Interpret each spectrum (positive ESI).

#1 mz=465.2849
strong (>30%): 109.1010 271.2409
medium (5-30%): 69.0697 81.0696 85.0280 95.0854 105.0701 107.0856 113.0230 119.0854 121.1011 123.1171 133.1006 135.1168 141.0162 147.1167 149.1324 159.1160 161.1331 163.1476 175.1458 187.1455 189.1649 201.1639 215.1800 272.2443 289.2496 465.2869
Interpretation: Composition C26H41O7+; not identified further. Estimated probability 0.99.
Fragment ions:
465.2869 C26H41O7+ precursor
271.2409 C20H31+ (loss of C6H10O7)
201.1639 C15H21+
163.1476 C12H19+
161.1331 C12H17+
159.1160 C12H15+
149.1324 C11H17+
147.1167 C11H15+
135.1168 C10H15+
133.1006 C10H13+
123.1171 C9H15+
121.1011 C9H13+
119.0854 C9H11+
113.0230 C5H5O3+
109.1010 C8H13+
107.0856 C8H11+
105.0701 C8H9+
95.0854 C7H11+
85.0280 C4H5O2+
81.0696 C6H9+
69.0697 C5H9+

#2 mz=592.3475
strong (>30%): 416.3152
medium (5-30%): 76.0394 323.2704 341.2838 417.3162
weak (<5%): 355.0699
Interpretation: Composition C32H50NO9+; not identified further. Estimated probability 0.94.
Fragment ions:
416.3152 C26H42NO3+ (loss of C6H8O6)
341.2838 C24H37O+
76.0394 C2H6NO2+
Structure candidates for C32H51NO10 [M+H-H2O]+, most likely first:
CC(CCC(=O)NCC(=O)O)C1CCC2C3CCC4CC(OC5OC(C(=O)O)C(O)C(O)C5O)CCC4(C)C3CCC12C, p=0.21
other, p=0.79

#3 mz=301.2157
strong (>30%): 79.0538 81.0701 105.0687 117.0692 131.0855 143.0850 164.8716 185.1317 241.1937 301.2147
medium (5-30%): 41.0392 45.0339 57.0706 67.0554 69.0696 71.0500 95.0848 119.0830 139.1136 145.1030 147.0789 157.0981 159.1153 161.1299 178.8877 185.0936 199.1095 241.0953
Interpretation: Composition C20H29O2+; not identified further. Estimated probability 1.00.
Fragment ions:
301.2147 C20H29O2+ precursor
241.1937 C18H25+ (loss of C2H4O2)
185.1317 C14H17+ (loss of C6H12O2)
143.0850 C11H11+ (loss of C9H18O2)
131.0855 C10H11+ (loss of C10H18O2)
117.0692 C9H9+ (loss of C11H20O2)
105.0687 C8H9+ (loss of C12H20O2)
95.0848 C7H11+
81.0701 C6H9+
79.0538 C6H7+
69.0696 C5H9+
57.0706 C4H9+
45.0339 C2H5O+
41.0392 C3H5+

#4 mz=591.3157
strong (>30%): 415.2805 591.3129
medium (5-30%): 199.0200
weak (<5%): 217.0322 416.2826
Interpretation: Ion C30H48NaO10+, likely [M+Na]+ of C30H48O10; structure open. Estimated probability 0.97.
Fragment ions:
591.3129 C30H48NaO10+ precursor
415.2805 C24H40NaO4+ (loss of C6H8O6)
217.0322 C6H10NaO7+
199.0200 C6H8NaO6+
Structure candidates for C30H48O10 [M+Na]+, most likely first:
chenodeoxycholoyl-24-O-(beta-glucuronate), CC(CCC(=O)OC1OC(C(=O)O)C(O)C(O)C1O)C1CCC2C3C(O)CC4CC(O)CCC4(C)C3CCC12C, p=0.18
hyodeoxycholate 6-O-(beta-glucuronate), CC(CCC(=O)O)C1CCC2C3CC(OC4OC(C(=O)O)C(O)C(O)C4O)C4CC(O)CCC4(C)C3CCC12C, p=0.10
CC(CCC(=O)O)C1CCC2C3C(O)CC4CC(OC5OC(C(=O)O)C(O)C(O)C5O)CCC4(C)C3CCC12C, p=0.07
deoxycholoyl-24-O-(beta-glucuronate), CC(CCC(=O)OC1OC(C(=O)O)C(O)C(O)C1O)C1CCC2C3CCC4CC(O)CCC4(C)C3CC(O)C12C, p=0.07
other, p=0.58

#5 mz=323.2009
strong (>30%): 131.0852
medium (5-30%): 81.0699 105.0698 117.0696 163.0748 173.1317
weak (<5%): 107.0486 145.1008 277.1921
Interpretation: Ion C22H27O2+, likely [M+H]+ of C22H26O2; structure open. Estimated probability 0.70.
Fragment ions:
173.1317 C13H17+ (loss of C9H10O2)
163.0748 C10H11O2+ (loss of C12H16)
145.1008 C11H13+ (loss of C11H14O2)
131.0852 C10H11+ (loss of C12H16O2)
117.0696 C9H9+
107.0486 C7H7O+
105.0698 C8H9+
81.0699 C6H9+

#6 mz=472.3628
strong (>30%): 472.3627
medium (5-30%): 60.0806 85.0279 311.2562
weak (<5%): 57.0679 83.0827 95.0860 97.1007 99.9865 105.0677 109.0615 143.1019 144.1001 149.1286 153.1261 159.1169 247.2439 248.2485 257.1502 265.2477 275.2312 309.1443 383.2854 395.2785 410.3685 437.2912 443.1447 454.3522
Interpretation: acylcarnitine; CAR 19:1;O2; C26H49NO6; [M+H]+.
Fragment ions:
472.3627 C26H50NO6+ precursor
454.3522 C26H48NO5+ (loss of H2O)
395.2785 C23H39O5+ (loss of C3H11NO)
311.2562 C19H35O3+ (loss of C7H15NO3)
159.1169 C12H15+
153.1261 C10H17O+
97.1007 C7H13+
95.0860 C7H11+
85.0279 C4H5O2+
60.0806 C3H10N+

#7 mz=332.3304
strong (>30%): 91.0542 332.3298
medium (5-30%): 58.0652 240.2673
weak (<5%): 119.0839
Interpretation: [M]+ of C23H42N: Benzyl-dimethyl-tetradecylammonium, CCCCCCCCCCCCCC[N+](C)(C)Cc1ccccc1, or an isomer much like it. Class: Benzene and substituted derivatives. Estimated probability 0.93.
Fragment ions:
332.3298 C23H42N+ precursor
240.2673 C16H34N+ (loss of C7H8)
91.0542 C7H7+
58.0652 C3H8N+
Structure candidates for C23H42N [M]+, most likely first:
Benzyl-dimethyl-tetradecylammonium, CCCCCCCCCCCCCC[N+](C)(C)Cc1ccccc1, p=0.93
other, p=0.07

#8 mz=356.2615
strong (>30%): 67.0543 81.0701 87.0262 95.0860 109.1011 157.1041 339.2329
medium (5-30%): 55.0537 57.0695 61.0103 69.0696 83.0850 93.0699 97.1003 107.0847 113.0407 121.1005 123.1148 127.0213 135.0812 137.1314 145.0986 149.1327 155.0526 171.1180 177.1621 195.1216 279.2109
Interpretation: C20H38NO2S+ fits the precursor and fragments; [M+H]+ of C20H37NO2S. Structure not assigned.
Fragment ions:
339.2329 C20H35O2S+ (loss of NH3)
157.1041 C9H17S+ (loss of C11H21NO2)
155.0526 C8H11OS+
149.1327 C11H17+
137.1314 C10H17+
127.0213 C6H7OS+
121.1005 C9H13+
113.0407 C6H9S+
109.1011 C8H13+
107.0847 C8H11+
97.1003 C7H13+
95.0860 C7H11+
93.0699 C7H9+
87.0262 C4H7S+
83.0850 C6H11+
81.0701 C6H9+
69.0696 C5H9+
67.0543 C5H7+
61.0103 C2H5S+
57.0695 C4H9+
55.0537 C4H7+

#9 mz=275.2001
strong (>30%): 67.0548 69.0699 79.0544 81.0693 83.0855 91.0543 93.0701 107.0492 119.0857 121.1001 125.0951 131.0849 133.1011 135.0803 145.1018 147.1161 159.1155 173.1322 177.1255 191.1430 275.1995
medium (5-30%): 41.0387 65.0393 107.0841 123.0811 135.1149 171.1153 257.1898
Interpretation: Composition C18H27O2+; not identified further. Class: Fatty Acyls. Estimated probability 1.00.
Fragment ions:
275.1995 C18H27O2+ precursor
257.1898 C18H25O+ (loss of H2O)
191.1430 C13H19O+ (loss of C5H8O)
173.1322 C13H17+ (loss of C5H10O2)
159.1155 C12H15+ (loss of C6H12O2)
147.1161 C11H15+ (loss of C7H12O2)
145.1018 C11H13+ (loss of C7H14O2)
135.0803 C9H11O+ (loss of C9H16O)
133.1011 C10H13+ (loss of C8H14O2)
131.0849 C10H11+ (loss of C8H16O2)
125.0951 C8H13O+ (loss of C10H14O)
123.0811 C8H11O+ (loss of C10H16O)
121.1001 C9H13+ (loss of C9H14O2)
119.0857 C9H11+ (loss of C9H16O2)
107.0492 C7H7O+ (loss of C11H20O)
93.0701 C7H9+ (loss of C11H18O2)
91.0543 C7H7+ (loss of C11H20O2)
83.0855 C6H11+ (loss of C12H16O2)
81.0693 C6H9+ (loss of C12H18O2)
79.0544 C6H7+ (loss of C12H20O2)
69.0699 C5H9+
67.0548 C5H7+
65.0393 C5H5+
41.0387 C3H5+

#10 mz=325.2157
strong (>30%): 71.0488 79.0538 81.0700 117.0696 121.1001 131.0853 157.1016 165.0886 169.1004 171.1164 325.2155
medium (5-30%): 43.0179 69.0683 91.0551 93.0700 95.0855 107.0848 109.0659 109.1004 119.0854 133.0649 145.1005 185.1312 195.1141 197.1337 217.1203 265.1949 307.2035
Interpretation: Composition C22H29O2+; not identified further. Estimated probability 1.00.
Fragment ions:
325.2155 C22H29O2+ precursor
307.2035 C22H27O+ (loss of H2O)
265.1949 C20H25+ (loss of C2H4O2)
185.1312 C14H17+ (loss of C8H12O2)
171.1164 C13H15+ (loss of C9H14O2)
169.1004 C13H13+ (loss of C9H16O2)
157.1016 C12H13+ (loss of C10H16O2)
145.1005 C11H13+ (loss of C11H16O2)
133.0649 C9H9O+ (loss of C13H20O)
131.0853 C10H11+ (loss of C12H18O2)
121.1001 C9H13+
119.0854 C9H11+
117.0696 C9H9+
109.1004 C8H13+
107.0848 C8H11+
95.0855 C7H11+
93.0700 C7H9+
81.0700 C6H9+
79.0538 C6H7+
71.0488 C4H7O+
43.0179 C2H3O+

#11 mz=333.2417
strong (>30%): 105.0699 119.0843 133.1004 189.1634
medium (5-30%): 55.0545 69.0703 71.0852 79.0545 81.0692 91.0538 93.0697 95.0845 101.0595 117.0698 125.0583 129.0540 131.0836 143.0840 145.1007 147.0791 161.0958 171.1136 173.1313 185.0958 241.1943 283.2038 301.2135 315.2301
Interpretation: Composition C21H33O3+; not identified further. Estimated probability 1.00.
Fragment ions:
315.2301 C21H31O2+ (loss of H2O)
283.2038 C20H27O+ (loss of CH6O2)
241.1943 C18H25+ (loss of C3H8O3)
189.1634 C14H21+ (loss of C7H12O3)
173.1313 C13H17+ (loss of C8H16O3)
161.0958 C11H13O+ (loss of C10H20O2)
145.1007 C11H13+ (loss of C10H20O3)
133.1004 C10H13+
129.0540 C6H9O3+
119.0843 C9H11+
117.0698 C9H9+
105.0699 C8H9+
101.0595 C5H9O2+
95.0845 C7H11+
93.0697 C7H9+
91.0538 C7H7+
81.0692 C6H9+
79.0545 C6H7+
71.0852 C5H11+
69.0703 C5H9+
55.0545 C4H7+

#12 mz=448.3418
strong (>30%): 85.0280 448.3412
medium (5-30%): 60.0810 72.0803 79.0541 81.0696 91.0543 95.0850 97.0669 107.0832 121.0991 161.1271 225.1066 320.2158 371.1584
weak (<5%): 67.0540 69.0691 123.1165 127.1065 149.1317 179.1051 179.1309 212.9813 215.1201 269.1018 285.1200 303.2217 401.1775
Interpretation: Composition C27H46NO4+; not identified further. Estimated probability 0.99.
Fragment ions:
448.3412 C27H46NO4+ precursor
149.1317 C11H17+
123.1165 C9H15+
95.0850 C7H11+
91.0543 C7H7+
85.0280 C4H5O2+
81.0696 C6H9+
79.0541 C6H7+
72.0803 C4H10N+
69.0691 C5H9+
67.0540 C5H7+
60.0810 C3H10N+

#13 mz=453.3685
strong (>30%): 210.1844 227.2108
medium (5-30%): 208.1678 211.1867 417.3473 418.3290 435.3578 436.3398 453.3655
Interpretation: Best ion formula, uncertain: C26H49N2O4+. Estimated probability 0.85.
Fragment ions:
453.3655 C26H49N2O4+ precursor
436.3398 C26H46NO4+ (loss of NH3)
435.3578 C26H47N2O3+ (loss of H2O)
418.3290 C26H44NO3+ (loss of H2O + NH3)
417.3473 C26H45N2O2+ (loss of 2 H2O)
227.2108 C13H27N2O+
210.1844 C13H24NO+

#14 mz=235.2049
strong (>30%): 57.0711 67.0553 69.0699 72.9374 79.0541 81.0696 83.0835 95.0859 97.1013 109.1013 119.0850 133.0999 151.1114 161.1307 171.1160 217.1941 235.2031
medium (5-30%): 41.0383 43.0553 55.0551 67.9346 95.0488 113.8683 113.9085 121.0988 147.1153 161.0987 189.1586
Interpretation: Composition C16H27O+; not identified further. Estimated probability 0.97.
Fragment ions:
235.2031 C16H27O+ precursor
217.1941 C16H25+ (loss of H2O)
151.1114 C10H15O+ (loss of C6H12)
133.0999 C10H13+ (loss of C6H14O)
119.0850 C9H11+ (loss of C7H16O)
109.1013 C8H13+ (loss of C8H14O)
97.1013 C7H13+ (loss of C9H14O)
95.0859 C7H11+ (loss of C9H16O)
95.0488 C6H7O+ (loss of C10H20)
81.0696 C6H9+ (loss of C10H18O)
79.0541 C6H7+ (loss of C10H20O)
69.0699 C5H9+ (loss of C11H18O)
55.0551 C4H7+ (loss of C12H20O)
41.0383 C3H5+ (loss of C13H22O)

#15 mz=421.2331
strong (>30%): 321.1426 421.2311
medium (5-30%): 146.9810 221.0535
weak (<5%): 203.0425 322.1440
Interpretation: Ion C18H39NaO7P+, likely [M+Na]+ of C18H39O7P; structure open. Class: Organic phosphoric acids and derivatives. Estimated probability 0.99.
Fragment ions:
421.2311 C18H39NaO7P+ precursor
321.1426 C12H27NaO6P+ (loss of C6H12O)
221.0535 C6H15NaO5P+
146.9810 C2H5NaO4P+
Structure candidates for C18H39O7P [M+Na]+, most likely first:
Tri(butoxyethyl)phosphate, CCCCOCCOP(=O)(OCCOCCCC)OCCOCCCC, p=0.17
other, p=0.83

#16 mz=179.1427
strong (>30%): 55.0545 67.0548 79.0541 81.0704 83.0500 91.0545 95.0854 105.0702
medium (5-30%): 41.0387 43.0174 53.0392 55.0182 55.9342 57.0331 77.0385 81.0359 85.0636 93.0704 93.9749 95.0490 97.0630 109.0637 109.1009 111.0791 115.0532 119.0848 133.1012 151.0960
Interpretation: Composition C12H19O+; not identified further. Estimated probability 1.00.
Fragment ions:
133.1012 C10H13+ (loss of C2H6O)
119.0848 C9H11+ (loss of C3H8O)
109.1009 C8H13+ (loss of C4H6O)
109.0637 C7H9O+ (loss of C5H10)
105.0702 C8H9+ (loss of C4H10O)
95.0854 C7H11+ (loss of C5H8O)
95.0490 C6H7O+ (loss of C6H12)
93.0704 C7H9+ (loss of C5H10O)
91.0545 C7H7+ (loss of C5H12O)
85.0636 C5H9O+ (loss of C7H10)
81.0704 C6H9+ (loss of C6H10O)
79.0541 C6H7+ (loss of C6H12O)
77.0385 C6H5+ (loss of C6H14O)
67.0548 C5H7+ (loss of C7H12O)
57.0331 C3H5O+ (loss of C9H14)
55.0545 C4H7+ (loss of C8H12O)
55.0182 C3H3O+ (loss of C9H16)
53.0392 C4H5+ (loss of C8H14O)
43.0174 C2H3O+ (loss of C10H16)
41.0387 C3H5+ (loss of C9H14O)

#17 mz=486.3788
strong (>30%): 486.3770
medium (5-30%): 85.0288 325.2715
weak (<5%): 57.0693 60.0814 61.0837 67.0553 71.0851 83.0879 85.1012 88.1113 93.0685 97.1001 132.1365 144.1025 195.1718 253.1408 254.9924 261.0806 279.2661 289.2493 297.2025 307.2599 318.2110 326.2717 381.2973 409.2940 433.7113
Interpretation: CAR 20:1;O2, C27H51NO6, [M+H]+; acylcarnitine by its class-specific fragments.
Fragment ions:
486.3770 C27H52NO6+ precursor
409.2940 C24H41O5+ (loss of C3H11NO)
381.2973 C23H41O4+ (loss of C4H11NO2)
325.2715 C20H37O3+ (loss of C7H15NO3)
144.1025 C7H14NO2+
97.1001 C7H13+
88.1113 C5H14N+
85.1012 C6H13+
85.0288 C4H5O2+
71.0851 C5H11+
60.0814 C3H10N+
57.0693 C4H9+

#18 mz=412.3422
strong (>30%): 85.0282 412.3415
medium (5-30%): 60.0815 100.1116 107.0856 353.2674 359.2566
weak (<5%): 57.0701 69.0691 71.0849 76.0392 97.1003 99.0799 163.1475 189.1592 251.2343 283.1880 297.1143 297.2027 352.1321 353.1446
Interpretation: [M+H]+ of CAR 17:1, C24H45NO4 (rule-based lipid annotation). Double-bond position and branching are not determined.
Fragment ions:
412.3415 C24H46NO4+ precursor
353.2674 C21H37O4+ (loss of C3H9N)
163.1475 C12H19+
107.0856 C8H11+
100.1116 C6H14N+
99.0799 C6H11O+
97.1003 C7H13+
85.0282 C4H5O2+
76.0392 C2H6NO2+
71.0849 C5H11+
69.0691 C5H9+
60.0815 C3H10N+
57.0701 C4H9+

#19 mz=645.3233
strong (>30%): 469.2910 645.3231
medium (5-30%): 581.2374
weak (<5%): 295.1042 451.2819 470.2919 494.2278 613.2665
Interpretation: Ion C33H50NaO11+, likely [M+Na]+ of C33H50O11; structure open. Class: Steroids and steroid derivatives. Estimated probability 0.95.
Fragment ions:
645.3231 C33H50NaO11+ precursor
469.2910 C27H42NaO5+ (loss of C6H8O6)

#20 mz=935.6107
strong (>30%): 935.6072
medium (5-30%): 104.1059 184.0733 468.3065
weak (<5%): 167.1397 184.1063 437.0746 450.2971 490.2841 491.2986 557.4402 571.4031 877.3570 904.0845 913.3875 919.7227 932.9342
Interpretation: Composition C44H93N2O14P2+; not identified further. Class: Glycerophospholipids. Estimated probability 0.98.
Fragment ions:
935.6072 C44H93N2O14P2+ precursor
571.4031 C28H59O11+
468.3065 C22H47NO7P+
184.0733 C5H15NO4P+
104.1059 C5H14NO+

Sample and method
Species: Homo sapiens
Acquired on: 6545 Q-TOF LC/MS
Dataset: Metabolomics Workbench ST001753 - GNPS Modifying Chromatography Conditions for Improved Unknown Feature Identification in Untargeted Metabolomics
